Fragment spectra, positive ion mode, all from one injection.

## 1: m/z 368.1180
162.076	100
252.071	96 "C9H10N5O4+"
136.062	73 "C5H6N5+"
188.057	72 "C8H6N5O+"
192.051	39
234.061	34
206.066	29 "C8H8N5O2+"
175.116	11
107.052	11
184.072	11 "C7H10N3O3+"
170.063	11
110.071	10 "C5H8N3+"
253.077	10
148.060	10 "C5H10NO4+"
-> C14H18N5O7+; most likely C14H17N5O7 as [M+H]+. No structure assigned. Class: Purine nucleosides. Confidence 0.92. Observed at 2.5 min.
Structure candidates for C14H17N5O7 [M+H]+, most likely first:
O=C(O)CC(Nc1ncnc2c1ncn2C1CC(O)C(CO)O1)C(=O)O (in silico), p=21%
none of these, p=79%

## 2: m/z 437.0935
230.040	100
162.056	33 "C9H8NO2+"
208.057	18 "C8H11NNaO4+"
282.025	15 "C11H8NO8+"
231.045	12
110.070	8
120.084	5
129.105	5
164.109	5
230.113	5
265.025	4
264.023	4
283.036	4
209.062	4
-> Composition C20H18N2NaO8+; not identified further. Confidence 0.94. Observed at 2.8 min.

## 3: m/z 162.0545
89.040	100 "C7H5+ (loss of C2H3NO2)"
116.050	72 "C8H6N+ (loss of CH2O2)"
134.060	19 "C8H8NO+ (loss of CO)"
133.054	16
117.054	15
107.050	11
144.045	11 "C9H6NO+ (loss of H2O)"
90.044	10
162.054	8 "C9H8NO2+ precursor"
100.021	7
104.050	6 "C7H6N+ (loss of C2H2O2)"
105.056	6
99.023	4
77.039	4
-> Composition C9H8NO2+; not identified further. Class: Quinolines and derivatives. Confidence 1.00. Co-elutes with scan 2, which gives this ion as a fragment: possibly formed in the source. Observed at 2.9 min.

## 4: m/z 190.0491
116.050	100 "C8H6N+ (loss of C2H2O3)"
144.044	50 "C9H6NO+ (loss of CH2O2)"
89.039	48 "C7H5+"
134.060	43 "C8H8NO+ (loss of C2O2)"
162.054	34 "C9H8NO2+ (loss of CO)"
107.050	22 "C7H7O+ (loss of C3HNO2)"
92.050	15
90.039	9
133.052	8
106.064	8 "C7H8N+ (loss of C3O3)"
117.057	8
145.045	6
115.053	4
80.053	4
-> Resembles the [M+H]+ spectrum of 3-Cyano-7-hydroxycoumarin (N#Cc1cc2ccc(O)cc2oc1=O, m/z 188.0342); the precursor differs by +H2. (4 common, 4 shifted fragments) So [M+H]+ of C10H7NO3. Probably two more hydrogens (a reduced form); the site is not known. The scaffold is a hypothesis. Observed at 2.9 min.

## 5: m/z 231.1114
143.073	100
158.097	44 "C11H12N+ (loss of C2H3NO2)"
168.080	28 "C12H10N+ (loss of CH5NO2)"
130.066	27 "C9H8N+ indolylmethyl (quinolinium)"
156.080	26 "C11H10N+ (loss of C2H5NO2)"
144.079	19
154.065	16 "C11H8N+ (loss of C2H7NO2)"
167.072	16
115.055	12
118.065	11 "C8H8N+"
157.085	8
146.062	7
169.083	7
159.102	6
-> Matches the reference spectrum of Tetrahydroharman-3-carboxylic acid. Formula C13H14N2O2, ion [M+H]+, structure CC1NC(C(=O)O)Cc2c1[nH]c1ccccc21. (Alkaloids and derivatives / Harmala alkaloids). Observed at 3.0 min.

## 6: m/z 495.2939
495.293	100 "C28H39N4O4+ precursor"
155.118	47 "C8H15N2O+"
466.268	44 "C27H36N3O4+ (loss of CH3N)"
421.207	39
100.077	38
112.112	36 "C7H14N+"
225.092	33 "C15H13O2+"
467.269	27
253.083	26
136.076	22 "C8H10NO+"
478.266	22 "C28H36N3O4+ (loss of NH3)"
129.139	21 "C7H17N2+"
271.097	18
98.098	16 "C6H12N+"
-> C28H39N4O4+; most likely C28H38N4O4 as [M+H]+. No structure assigned. Confidence 0.91. Observed at 3.1 min.
Structure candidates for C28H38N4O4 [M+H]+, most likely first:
O=C1CC2NCCCNCCCCN(CCCN1)C(=O)CCc1ccc(O)c(c1)Oc1ccc2cc1 (in silico), p=14%
O=C1CC2NCCCNCCCCN(CCCN1)C(=O)C(Cc1ccc(O)cc1)c1cc2ccc1O (in silico), p=3%
none of these, p=83%

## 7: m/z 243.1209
119.086	100 "C9H11+"
91.054	68 "C7H7+"
137.096	45 "C9H13O+"
105.070	31 "C8H9+"
133.101	19 "C10H13+"
129.068	18
117.070	13 "C9H9+"
138.099	11
109.100	10 "C8H13+"
120.089	10
128.062	10
135.084	9
107.085	9 "C8H11+"
92.057	9
-> Composition C12H19O5+; not identified further. Confidence 0.95. Observed at 3.5 min.

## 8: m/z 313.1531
120.081	100 "C8H10N+"
103.054	46 "C8H7+"
104.057	15
142.125	8
145.105	8
136.096	6 "C5H14NO3+"
120.117	6
137.029	6
137.055	6
179.073	6
170.094	5
133.073	5
143.083	5
180.083	5
-> C18H21N2O3+; most likely C18H20N2O3 as [M+H]+. No structure assigned. Class: Carboxylic acids and derivatives. Confidence 0.97. Observed at 3.6 min.
Structure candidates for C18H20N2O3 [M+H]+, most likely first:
Phe-Phe, NC(Cc1ccccc1)C(=O)NC(Cc1ccccc1)C(=O)O, p=28%
none of these, p=72%

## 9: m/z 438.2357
147.044	100 "C9H7O2+"
204.101	78 "C12H14NO2+"
292.200	23 "C16H26N3O2+"
275.173	14 "C16H23N2O2+"
205.103	12
148.048	11
119.049	9 "C8H7O+"
221.126	6
203.115	6
218.117	4
-> C25H31N3O4, [M+H]+: Dicoumaroyl Spermidine or an isomer (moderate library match). O=C(C=Cc1ccc(O)cc1)NCCCCNCCCNC(=O)C=Cc1ccc(O)cc1. (Benzenoids > Benzene and substituted derivatives). Observed at 3.6 min.

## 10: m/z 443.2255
225.090	100 "C15H13O2+"
114.103	68 "C5H12N3+"
267.099	53 "C12H15N2O5+"
285.109	33
443.225	28 "C23H31N4O5+ precursor"
226.094	19
131.130	19 "C5H15N4+"
107.050	18 "C7H7O+"
384.178	14 "C22H26NO5+ (loss of CH5N3)"
253.084	12
260.130	10
295.091	9
249.091	9 "C17H13O2+"
189.051	8 "C6H9N2O5+"
-> C23H31N4O5+; most likely C23H30N4O5 as [M+H]+. No structure assigned. Confidence 0.90. Observed at 3.7 min.

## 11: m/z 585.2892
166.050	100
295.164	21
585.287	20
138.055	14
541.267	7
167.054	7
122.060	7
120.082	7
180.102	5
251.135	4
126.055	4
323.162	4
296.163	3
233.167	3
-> Not annotated. Observed at 3.9 min.

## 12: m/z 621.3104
218.101	100
331.184	79
540.004	26
359.179	23
263.137	22
120.081	15 "C8H10N+"
116.072	14
332.186	13
477.988	12
245.111	11 "C10H17N2O5+"
219.104	8
313.175	8 "C15H25N2O5+"
360.182	7
558.013	6
-> C30H45N4O10+; most likely C30H44N4O10 as [M+H]+. No structure assigned. Confidence 0.91. Observed at 4.0 min.

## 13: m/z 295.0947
249.090	100 "C17H13O2+ (loss of CH2O2)"
225.089	86 "C15H13O2+ (loss of C3H2O2)"
267.100	78 "C17H15O3+ (loss of CO)"
179.086	75 "C14H11+"
221.095	73 "C16H13O+ (loss of C2H2O3)"
210.069	73
173.058	70 "C11H9O2+"
207.080	46 "C15H11O+ (loss of C3H4O3)"
107.050	40
226.094	35
202.078	28
197.094	28
250.095	28
178.078	28
-> Composition C18H15O4+; not identified further. Confidence 0.97. Observed at 4.1 min.

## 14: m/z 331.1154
225.090	100 "C15H13O2+"
267.100	61 "C17H15O3+ (loss of CH2O2 + H2O)"
249.090	52 "C17H13O2+ (loss of CH6O4)"
221.095	49 "C16H13O+"
207.078	34 "C15H11O+"
210.066	25
107.050	20 "C7H7O+"
173.060	19 "C11H9O2+"
197.094	18
179.084	17 "C14H11+"
226.093	15
277.084	14 "C18H13O3+ (loss of 3 H2O)"
253.083	13
182.075	11
-> C18H19O6+; most likely C18H18O6 as [M+H]+. No structure assigned. Confidence 0.97. Observed at 4.1 min.

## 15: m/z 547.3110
178.086	100 "C10H12NO2+"
291.169	39 "C16H23N2O3+"
319.164	18 "C17H23N2O4+"
292.170	8
229.152	6
178.121	6
116.072	5
179.087	5
320.166	5
156.077	5 "C6H10N3O2+"
86.098	4
120.081	3
110.072	3
-> C28H43N4O7+; most likely C28H42N4O7 as [M+H]+. No structure assigned. Confidence 0.92. Observed at 4.1 min.

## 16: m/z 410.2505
123.045	100
85.029	41 "C4H5O2+"
249.147	34 "C15H21O3+"
149.059	23 "C9H9O2+"
221.153	17 "C14H21O2+"
163.073	15
410.250	14 "C22H36NO6+ precursor"
144.101	13 "C7H14NO2+"
137.060	12 "C8H9O2+"
177.057	11
124.047	8
161.059	6 "C10H9O2+"
351.179	5 "C19H27O6+ (loss of C3H9N)"
215.126	5 "C11H19O4+"
-> [M+H]+ of CAR 15:4;O2, C22H35NO6 (rule-based lipid annotation). The places of the oxygens and of any double bond are not determined. Observed at 4.4 min.

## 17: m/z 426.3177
355.261	100 "C24H35O2+ (loss of H9NO3)"
353.247	82
227.178	79 "C17H23+"
145.101	65 "C11H13+"
159.115	52 "C12H15+"
185.131	51 "C14H17+"
356.266	50
247.168	50
373.276	45
211.147	39 "C16H19+"
371.259	38
213.162	36 "C16H21+"
171.116	36 "C13H15+"
133.101	36 "C10H13+"
-> Formula C24H40O5, ion [M+NH4]+. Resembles cholic acid (CC(CCC(=O)O)C1CCC2C3C(O)CC4CC(O)CCC4(C)C3CC(O)C12C) but not peak for peak; possibly an isomer. Belongs to Steroids and steroid derivatives. Observed at 4.9 min.

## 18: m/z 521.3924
485.370	100 "C30H49N2O3+ (loss of 2 H2O)"
503.381	75 "C30H51N2O4+ (loss of H2O)"
521.393	56 "C30H53N2O5+ precursor"
147.113	55 "C6H15N2O2+"
129.103	45 "C6H13N2O+"
130.087	28 "C6H12NO2+"
486.370	27
339.267	26
321.254	25 "C19H33N2O2+"
504.386	22
84.082	18
107.087	17
239.181	16 "C18H23+"
161.131	15 "C12H17+"
-> [M+H]+ of C30H52N2O5: Lys-DCA, CC(CCC(=O)NC(CCCCN)C(=O)O)C1CCC2C3CCC4CC(O)CCC4(C)C3CC(O)C12C, or an isomer much like it. Class: Steroids and steroid derivatives. Confidence 0.93. Observed at 4.9 min.
Structure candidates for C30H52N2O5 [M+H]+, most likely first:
Lys-DCA, CC(CCC(=O)NC(CCCCN)C(=O)O)C1CCC2C3CCC4CC(O)CCC4(C)C3CC(O)C12C, p=15%
CC(CCC(=O)NCCCCC(N)C(=O)O)C1CCC2C3CCC4CC(O)CCC4(C)C3CC(O)C12C, p=3%
none of these, p=82%

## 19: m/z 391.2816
159.115	100 "C12H15+"
355.259	70
135.116	60 "C10H15+"
145.100	54 "C11H13+"
119.086	44 "C9H11+"
147.117	44 "C11H15+"
161.131	42 "C12H17+"
173.132	40 "C13H17+"
105.069	39 "C8H9+"
185.132	39 "C14H17+"
199.145	39
133.102	36 "C10H13+"
157.100	32 "C12H13+"
131.086	29 "C10H11+"
-> Composition C24H39O4+; not identified further. Class: Steroids and steroid derivatives. Confidence 1.00. Observed at 5.0 min.

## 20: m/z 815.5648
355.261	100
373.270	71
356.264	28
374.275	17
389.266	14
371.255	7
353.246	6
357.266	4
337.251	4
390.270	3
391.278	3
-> No confident match or formula. Observed at 5.4 min.

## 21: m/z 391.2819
147.117	100 "C11H15+"
199.147	69 "C15H19+"
133.102	61 "C10H13+"
309.256	59 "C23H33+ (loss of CH6O4)"
161.131	58
201.162	55 "C15H21+"
145.100	55 "C11H13+"
213.163	55 "C16H21+"
215.178	51 "C16H23+"
327.265	51
159.116	49 "C12H15+"
157.102	46
173.131	45 "C13H17+"
355.262	41 "C24H35O2+ (loss of 2 H2O)"
-> Level 3: C24H38O4 | [M+H]+ | 12-Ketolithocholic acid or isomer | CC(CCC(=O)O)C1CCC2C3CCC4CC(O)CCC4(C)C3CC(=O)C12C. Belongs to Lipids and lipid-like molecules / Steroids and steroid derivatives. Observed at 5.7 min.

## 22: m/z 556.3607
182.081	100 "C9H12NO3+"
136.077	37 "C8H10NO+"
339.266	34 "C24H35O+"
520.339	32 "C33H46NO4+ (loss of 2 H2O)"
321.256	22 "C24H33+"
187.143	19
165.056	16
229.155	15
215.183	14
211.147	13 "C16H19+"
264.121	12 "C14H18NO4+"
121.103	11
521.342	10
322.254	9
-> Tentative: Tyr-DCA (C33H49NO6, [M+H]+), CC(CCC(=O)NC(Cc1ccc(O)cc1)C(=O)O)C1CCC2C3CCC4CC(O)CCC4(C)C3CC(O)C12C, or a close isomer. Ambiguous: Tyr-CDCA (CC(CCC(=O)NC(Cc1ccc(O)cc1)C(=O)O)C1CCC2C3C(O)CC4CC(O)CCC4(C)C3CCC12C) fits too. Observed at 5.8 min.

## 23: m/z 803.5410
413.263	100 "C24H38NaO4+"
414.267	25
391.282	10
392.285	8
373.272	6
374.275	4
415.268	4
431.273	3
-> Composition C48H76NaO8+; not identified further. Class: Steroids and steroid derivatives. Confidence 1.00. Observed at 5.9 min.

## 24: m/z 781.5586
373.272	100 "C24H37O3+"
355.260	69 "C24H35O2+"
391.283	50 "C24H39O4+"
309.255	38 "C23H33+"
374.276	28
337.249	17
356.266	16
357.277	15 "C24H37O2+"
392.285	12
310.258	9
327.262	5
375.286	4 "C24H39O3+"
145.102	3
-> Composition C48H77O8+; not identified further. Class: Steroids and steroid derivatives. Confidence 1.00. Observed at 5.9 min.

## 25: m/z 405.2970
159.116	100 "C12H15+"
145.102	69 "C11H13+"
147.116	60 "C11H15+"
133.102	58
135.117	41 "C10H15+"
105.070	40 "C8H9+"
355.261	38 "C24H35O2+ (loss of CH6O2)"
199.148	37 "C15H19+"
325.249	34
187.150	32
95.085	31 "C7H11+"
213.162	30 "C16H21+"
171.117	27 "C13H15+"
121.101	27 "C9H13+"
-> Composition C25H41O4+; not identified further. Class: Steroids and steroid derivatives. Confidence 1.00. Observed at 6.0 min.

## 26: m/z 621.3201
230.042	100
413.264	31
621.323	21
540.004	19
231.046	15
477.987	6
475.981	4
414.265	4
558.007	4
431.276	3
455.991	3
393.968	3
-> Unassigned. Observed at 6.1 min.

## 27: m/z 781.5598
357.276	100 "C24H37O2+"
355.260	21 "C24H35O2+"
373.271	13 "C24H37O3+"
358.280	13
393.259	10 "C30H33+"
339.265	8 "C24H35O+"
337.251	5 "C24H33O+"
356.264	4
374.274	4
375.286	4
-> Composition C48H77O8+; not identified further. Class: Steroids and steroid derivatives. Confidence 0.98. Observed at 6.3 min.
Structure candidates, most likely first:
7alpha-hydroxy-3-oxo-5beta-cholan-24-oate, CC(CCC(=O)O)C1CCC2C3C(O)CC4CC(=O)CCC4(C)C3CCC12C as [2M+H]+, p=10%
CC(CCC(=O)O)C1CCC2C3C(O)CC4CC(OC(=O)CCC(C)C5CCC6C7C(O)CC8CC(O)CCC8(C)C7CC(=O)C56C)CCC4(C)C3CCC12C as [M+H]+, p=5%
12alpha-hydroxy-3-oxo-5beta-cholan-24-oate, CC(CCC(=O)O)C1CCC2C3CCC4CC(=O)CCC4(C)C3CC(O)C12C as [2M+H]+, p=4%
none of these, p=81%

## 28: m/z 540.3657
166.086	100 "C9H12NO2+"
120.080	53 "C8H10N+"
483.247	34
339.266	34 "C24H35O+"
321.259	28 "C24H33+"
504.345	23 "C33H46NO3+ (loss of 2 H2O)"
215.176	17
104.107	17 "C5H14NO+"
146.980	15
229.157	9 "C16H21O+"
167.092	9 "C6H15O5+"
133.101	9 "C10H13+"
225.163	9 "C17H21+"
297.222	9 "C21H29O+"
-> [M+H]+ of C33H49NO5: Phenylalanine conjugated chenodeoxycholic acid, CC(CCC(=O)NC(Cc1ccccc1)C(=O)O)C1CCC2C3C(O)CC4CC(O)CCC4(C)C3CCC12C, or an isomer much like it. Class: Steroids and steroid derivatives. Confidence 0.91. Observed at 6.5 min.
Structure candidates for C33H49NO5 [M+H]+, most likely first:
Phe-DCA, CC(CCC(=O)NC(Cc1ccccc1)C(=O)O)C1CCC2C3CCC4CC(O)CCC4(C)C3CC(O)C12C, p=9%
Phenylalanine conjugated chenodeoxycholic acid, CC(CCC(=O)NC(Cc1ccccc1)C(=O)O)C1CCC2C3C(O)CC4CC(O)CCC4(C)C3CCC12C, p=7%
none of these, p=84%

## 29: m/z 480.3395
184.073	100 "C5H15NO4P+"
104.109	45
125.000	44 "C2H6O4P+"
181.025	39 "C5H10O5P+"
240.095	27
306.277	19
149.095	13 "C10H13O+"
86.098	9
189.126	8 "C13H17O+"
105.107	5
122.093	5
188.041	5
339.296	5
185.079	5
-> C24H51NO6P+; most likely C24H50NO6P as [M+H]+. No structure assigned. Class: Glycerophospholipids. Confidence 0.94. Observed at 6.8 min.

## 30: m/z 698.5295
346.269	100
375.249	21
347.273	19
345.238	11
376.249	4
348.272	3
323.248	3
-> Unknown. Observed at 7.4 min.

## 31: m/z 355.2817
95.087	100 "C7H11+"
109.102	58 "C8H13+"
91.055	37 "C7H7+"
121.101	33 "C9H13+"
107.087	30
133.102	30 "C10H13+"
105.072	28
93.070	27 "C7H9+"
245.226	26 "C18H29+"
119.085	26 "C9H11+"
175.150	24
81.071	24 "C6H9+"
135.117	20 "C10H15+"
147.118	19 "C11H15+"
-> C21H39O4+; most likely C21H38O4 as [M+H]+. No structure assigned. Class: Fatty Acyls. Confidence 0.99. Observed at 7.8 min.

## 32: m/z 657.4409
196.133	100 "C11H18NO2+"
214.141	58
527.336	21
640.410	14
186.149	14 "C10H20NO2+"
427.290	14
197.136	12
314.195	10 "C16H28NO5+"
175.154	10
377.269	8
641.420	7
307.115	6
205.018	6
169.077	6
-> C33H57N3O9, [M+NH4]+: Enniatin B or an isomer (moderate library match). CC(C)C1OC(=O)C(C(C)C)N(C)C(=O)C(C(C)C)OC(=O)C(C(C)C)N(C)C(=O)C(C(C)C)OC(=O)C(C(C)C)N(C)C1=O. Class: Organic acids and derivatives / Peptidomimetics. Observed at 7.8 min.

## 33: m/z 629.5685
297.278	100 "C19H37O2+"
265.251	77 "C18H33O+"
247.240	40 "C18H31+"
298.282	19
266.256	19
135.117	14 "C10H15+"
191.179	12 "C14H23+"
248.244	12
149.133	10 "C11H17+"
195.175	10 "C13H23O+"
121.101	8 "C9H13+"
143.109	8
111.117	8 "C8H15+"
163.147	8 "C12H19+"
-> Composition C38H77O6+; not identified further. Class: Fatty Acyls. Confidence 0.99. Observed at 8.5 min.

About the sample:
Species: Mus musculus
Mass spectrometer: maXis 4G
Treatment: vehicle
Extract: methanol-water (7:3)
Material: feces
Dataset: Bile acids gavage experiment
Keywords: bile acids, mice
MassIVE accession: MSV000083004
